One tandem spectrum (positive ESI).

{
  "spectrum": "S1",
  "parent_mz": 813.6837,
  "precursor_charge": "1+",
  "peak_list": [[83.090,109],[97.065,107,"C6H9O+"],[125.001,102],[184.073,999,"C5H15NO4P+"],[193.228,51],[208.002,71],[209.116,68,"C12H17O3+"],[284.882,68],[338.100,76],[352.857,58],[386.170,61],[434.144,100],[441.844,66],[455.177,73],[456.136,70],[480.823,56],[513.126,54],[544.793,93],[545.136,85],[553.331,65],[578.799,65],[588.109,78],[597.140,54],[604.243,90],[623.124,66],[657.788,71],[687.312,61],[707.042,87],[718.623,100,"C45H85NO3P+ (loss of C2H9NO3)"],[719.119,53],[734.252,56],[796.663,54],[797.068,70],[809.253,59],[810.311,71],[810.611,56]]
}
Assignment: Level 3: SM 42:2;O2 | C47H93N2O6P | [M+H]+. RT = 7.6 min

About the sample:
MS platform: maXis
Sample metadata: run type: blank
Dataset: CF Strains Todd Hewitt Agar
Tags: Cystic fibrosis, bacterial isolates
